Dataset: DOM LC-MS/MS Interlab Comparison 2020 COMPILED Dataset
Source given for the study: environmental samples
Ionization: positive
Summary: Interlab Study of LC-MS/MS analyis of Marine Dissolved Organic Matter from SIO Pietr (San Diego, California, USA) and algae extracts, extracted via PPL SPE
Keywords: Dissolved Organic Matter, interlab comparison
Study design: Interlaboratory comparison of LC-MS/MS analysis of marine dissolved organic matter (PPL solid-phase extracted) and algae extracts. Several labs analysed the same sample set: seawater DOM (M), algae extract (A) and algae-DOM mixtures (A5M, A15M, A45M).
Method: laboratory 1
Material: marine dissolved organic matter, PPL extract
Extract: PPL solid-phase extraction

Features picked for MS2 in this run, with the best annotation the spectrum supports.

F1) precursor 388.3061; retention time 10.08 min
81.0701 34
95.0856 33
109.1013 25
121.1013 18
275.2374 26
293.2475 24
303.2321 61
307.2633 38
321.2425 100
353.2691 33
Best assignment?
Assigned ions: 321.2425 C20H33O3+, 307.2633 C20H35O2+, 303.2321 C20H31O2+. Composition C21H42NO5+; not identified further.

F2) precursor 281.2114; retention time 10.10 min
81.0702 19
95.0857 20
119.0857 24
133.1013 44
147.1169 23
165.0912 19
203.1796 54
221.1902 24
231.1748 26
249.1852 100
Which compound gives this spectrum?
Fragment formulas: 249.1852 C16H25O2+, 231.1748 C16H23O+, 221.1902 C15H25O+, 203.1796 C15H23+, 133.1013 C10H13+, 119.0857 C9H11+. Composition C17H29O3+; not identified further.

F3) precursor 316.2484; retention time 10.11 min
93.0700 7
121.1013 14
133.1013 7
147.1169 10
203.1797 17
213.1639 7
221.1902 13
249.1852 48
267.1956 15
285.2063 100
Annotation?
Fragment formulas: 285.2063 C16H29O4+, 249.1852 C16H25O2+. Composition C17H34NO4+; not identified further.

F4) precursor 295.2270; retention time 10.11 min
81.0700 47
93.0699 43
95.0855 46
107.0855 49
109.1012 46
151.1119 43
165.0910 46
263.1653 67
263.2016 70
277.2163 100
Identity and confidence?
Composition C18H31O3+; not identified further.

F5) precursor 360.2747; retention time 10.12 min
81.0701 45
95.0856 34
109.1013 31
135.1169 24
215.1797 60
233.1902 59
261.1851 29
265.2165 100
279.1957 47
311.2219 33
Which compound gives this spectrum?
Peaks explained: 279.1957 C17H27O3+, 265.2165 C17H29O2+, 233.1902 C16H25O+, 215.1797 C16H23+, 95.0856 C7H11+, 81.0701 C6H9+. Composition C19H38NO5+; not identified further.

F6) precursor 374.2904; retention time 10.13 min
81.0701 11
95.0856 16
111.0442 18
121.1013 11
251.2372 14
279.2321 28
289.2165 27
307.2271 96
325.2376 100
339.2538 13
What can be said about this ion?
Assigned ions: 325.2376 C19H33O4+, 307.2271 C19H31O3+. C20H40NO5+; most likely C20H36O5 as [M+NH4]+. No structure assigned.

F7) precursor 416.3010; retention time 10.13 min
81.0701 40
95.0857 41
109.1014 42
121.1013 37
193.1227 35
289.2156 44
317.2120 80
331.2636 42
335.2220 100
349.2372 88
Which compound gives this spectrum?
Fragments: 349.2372 C21H33O4+, 335.2220 C20H31O4+. C22H42NO6+; most likely C22H38O6 as [M+NH4]+. No structure assigned.

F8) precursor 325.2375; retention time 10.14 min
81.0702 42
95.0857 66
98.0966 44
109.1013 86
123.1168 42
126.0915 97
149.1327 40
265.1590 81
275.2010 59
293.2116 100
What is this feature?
Fragment formulas: 293.2116 C18H29O3+, 275.2010 C18H27O2+, 109.1013 C8H13+, 95.0857 C7H11+. Composition C19H33O4+; not identified further.

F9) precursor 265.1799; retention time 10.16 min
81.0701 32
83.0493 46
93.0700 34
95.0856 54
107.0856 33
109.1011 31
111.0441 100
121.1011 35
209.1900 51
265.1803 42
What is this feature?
Assigned ions: 209.1900 C14H25O+, 111.0441 C6H7O2+, 95.0856 C7H11+, 83.0493 C5H7O+. Composition C16H25O3+; not identified further.

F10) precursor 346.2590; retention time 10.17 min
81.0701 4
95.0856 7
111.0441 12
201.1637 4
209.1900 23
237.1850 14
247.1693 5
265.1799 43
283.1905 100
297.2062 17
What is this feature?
Fragment formulas: 283.1905 C16H27O4+, 265.1799 C16H25O3+. C18H36NO5+; most likely C18H32O5 as [M+NH4]+. No structure assigned.

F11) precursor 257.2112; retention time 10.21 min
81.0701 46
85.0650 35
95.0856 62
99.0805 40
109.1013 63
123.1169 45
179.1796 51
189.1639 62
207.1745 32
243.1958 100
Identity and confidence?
Main product ions: 243.1958 C14H27O3+, 189.1639 C14H21+, 109.1013 C8H13+. Composition C15H29O3+; not identified further.

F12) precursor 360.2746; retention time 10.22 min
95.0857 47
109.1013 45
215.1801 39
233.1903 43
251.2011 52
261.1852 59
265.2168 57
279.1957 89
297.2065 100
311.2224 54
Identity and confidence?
Fragment formulas: 311.2224 C18H31O4+, 297.2065 C17H29O4+, 279.1957 C17H27O3+, 265.2168 C17H29O2+, 261.1852 C17H25O2+, 251.2011 C16H27O2+. C19H38NO5+; most likely C19H34O5 as [M+NH4]+. No structure assigned.

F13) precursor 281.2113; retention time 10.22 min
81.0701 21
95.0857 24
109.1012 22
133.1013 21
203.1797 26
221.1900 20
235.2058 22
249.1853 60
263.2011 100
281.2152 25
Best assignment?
Peaks explained: 263.2011 C17H27O2+, 249.1853 C16H25O2+, 203.1797 C15H23+, 95.0857 C7H11+. Composition C17H29O3+; not identified further.

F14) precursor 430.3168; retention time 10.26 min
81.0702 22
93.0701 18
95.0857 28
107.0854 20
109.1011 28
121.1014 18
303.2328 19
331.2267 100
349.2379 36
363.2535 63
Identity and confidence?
Fragments: 363.2535 C22H35O4+, 349.2379 C21H33O4+, 331.2267 C21H31O3+, 109.1011 C8H13+. C23H44NO6+; most likely C23H40O6 as [M+NH4]+. No structure assigned.

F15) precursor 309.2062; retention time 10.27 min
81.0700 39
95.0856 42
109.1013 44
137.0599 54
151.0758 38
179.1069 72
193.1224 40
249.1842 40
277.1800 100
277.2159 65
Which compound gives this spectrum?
Fragments: 277.1800 C17H25O3+, 179.1069 C11H15O2+. Composition C18H29O4+; not identified further.

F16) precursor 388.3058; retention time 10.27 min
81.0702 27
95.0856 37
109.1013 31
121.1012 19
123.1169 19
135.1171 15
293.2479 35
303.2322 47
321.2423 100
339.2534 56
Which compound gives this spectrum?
Assigned ions: 339.2534 C20H35O4+, 321.2423 C20H33O3+, 303.2322 C20H31O2+. C21H42NO5+; most likely C21H38O5 as [M+NH4]+. No structure assigned.

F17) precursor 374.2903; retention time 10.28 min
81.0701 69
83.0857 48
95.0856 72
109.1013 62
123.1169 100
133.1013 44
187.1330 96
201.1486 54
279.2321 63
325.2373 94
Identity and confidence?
Fragment formulas: 187.1330 C10H19O3+, 123.1169 C9H15+. C20H40NO5+; most likely C20H36O5 as [M+NH4]+. No structure assigned.

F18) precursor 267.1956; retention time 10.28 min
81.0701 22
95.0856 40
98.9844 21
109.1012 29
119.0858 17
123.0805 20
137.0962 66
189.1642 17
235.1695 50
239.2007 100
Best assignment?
Composition C16H27O3+; not identified further.

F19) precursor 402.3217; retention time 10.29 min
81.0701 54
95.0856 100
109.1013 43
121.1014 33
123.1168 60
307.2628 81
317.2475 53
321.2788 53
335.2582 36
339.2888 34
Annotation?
Assigned ions: 307.2628 C20H35O2+, 123.1168 C9H15+, 95.0856 C7H11+, 81.0701 C6H9+. Composition C22H44NO5+; not identified further.

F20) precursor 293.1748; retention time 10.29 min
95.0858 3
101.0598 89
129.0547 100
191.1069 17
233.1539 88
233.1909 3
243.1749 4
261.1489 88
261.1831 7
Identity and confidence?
Fragment formulas: 261.1489 C16H21O3+, 233.1539 C15H21O2+, 129.0547 C6H9O3+, 101.0598 C5H9O2+. Composition C17H25O4+; not identified further. May be an in-source fragment.

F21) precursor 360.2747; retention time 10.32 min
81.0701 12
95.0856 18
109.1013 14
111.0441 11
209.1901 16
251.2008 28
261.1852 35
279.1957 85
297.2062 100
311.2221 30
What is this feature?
Fragments: 311.2221 C18H31O4+, 297.2062 C17H29O4+, 279.1957 C17H27O3+, 261.1852 C17H25O2+. C19H38NO5+; most likely C19H34O5 as [M+NH4]+. No structure assigned.

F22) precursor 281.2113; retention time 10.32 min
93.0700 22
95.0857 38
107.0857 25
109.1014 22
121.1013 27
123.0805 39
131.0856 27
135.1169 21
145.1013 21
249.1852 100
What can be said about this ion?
Fragments: 249.1852 C16H25O2+, 123.0805 C8H11O+, 121.1013 C9H13+, 95.0857 C7H11+. Composition C17H29O3+; not identified further. Class: Fatty Acyls.

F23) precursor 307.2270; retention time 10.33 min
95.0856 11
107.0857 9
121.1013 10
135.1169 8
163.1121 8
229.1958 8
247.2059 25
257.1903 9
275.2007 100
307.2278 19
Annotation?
Composition C19H31O3+; not identified further.

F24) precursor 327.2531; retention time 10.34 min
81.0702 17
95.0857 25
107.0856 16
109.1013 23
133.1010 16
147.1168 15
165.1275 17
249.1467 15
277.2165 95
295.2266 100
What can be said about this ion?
C19H35O4+; most likely C19H34O4 as [M+H]+. No structure assigned. Class: Fatty Acyls.
Ranked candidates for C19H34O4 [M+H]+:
methyl 9,12-dioxooctadecanoate, CCCCCCC(=O)CCC(=O)CCCCCCCC(=O)OC (22%)
methyl 8,11-dioxooctadecanoate, CCCCCCCC(=O)CCC(=O)CCCCCCC(=O)OC (3%)
none of these (75%)

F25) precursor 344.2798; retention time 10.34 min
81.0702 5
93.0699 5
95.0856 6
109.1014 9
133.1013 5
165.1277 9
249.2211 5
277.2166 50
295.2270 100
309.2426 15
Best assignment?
Main product ions: 309.2426 C19H33O3+, 295.2270 C18H31O3+, 277.2166 C18H29O2+, 165.1277 C11H17O+, 109.1014 C8H13+, 95.0856 C7H11+. Composition C19H38NO4+; not identified further. Class: Fatty Acyls.

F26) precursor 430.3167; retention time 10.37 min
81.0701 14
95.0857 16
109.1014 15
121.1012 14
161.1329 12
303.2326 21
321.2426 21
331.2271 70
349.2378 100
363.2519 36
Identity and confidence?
Fragment formulas: 349.2378 C21H33O4+, 331.2271 C21H31O3+, 321.2426 C20H33O3+, 303.2326 C20H31O2+. C23H44NO6+; most likely C23H40O6 as [M+NH4]+. No structure assigned.

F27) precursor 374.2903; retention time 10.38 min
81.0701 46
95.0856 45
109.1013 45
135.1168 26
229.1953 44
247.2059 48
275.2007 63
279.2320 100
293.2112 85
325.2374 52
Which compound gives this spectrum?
Main product ions: 325.2374 C19H33O4+, 293.2112 C18H29O3+, 279.2320 C18H31O2+, 275.2007 C18H27O2+, 247.2059 C17H27O+, 81.0701 C6H9+. C20H40NO5+; most likely C20H36O5 as [M+NH4]+. No structure assigned.

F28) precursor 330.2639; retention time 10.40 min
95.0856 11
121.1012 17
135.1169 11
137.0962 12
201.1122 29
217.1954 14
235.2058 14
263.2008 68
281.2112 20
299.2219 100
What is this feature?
Peaks explained: 299.2219 C17H31O4+, 281.2112 C17H29O3+, 263.2008 C17H27O2+, 235.2058 C16H27O+, 201.1122 C10H17O4+, 121.1012 C9H13+. Composition C18H36NO4+; not identified further.

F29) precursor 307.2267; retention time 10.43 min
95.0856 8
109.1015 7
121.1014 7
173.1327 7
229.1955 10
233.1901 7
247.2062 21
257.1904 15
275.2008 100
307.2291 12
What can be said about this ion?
Fragments: 275.2008 C18H27O2+, 247.2062 C17H27O+. Composition C19H31O3+; not identified further.

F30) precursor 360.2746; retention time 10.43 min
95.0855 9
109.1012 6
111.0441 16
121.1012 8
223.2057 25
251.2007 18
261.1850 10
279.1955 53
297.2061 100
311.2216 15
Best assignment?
Assigned ions: 297.2061 C17H29O4+, 279.1955 C17H27O3+, 223.2057 C15H27O+. C19H38NO5+; most likely C19H34O5 as [M+NH4]+. No structure assigned.
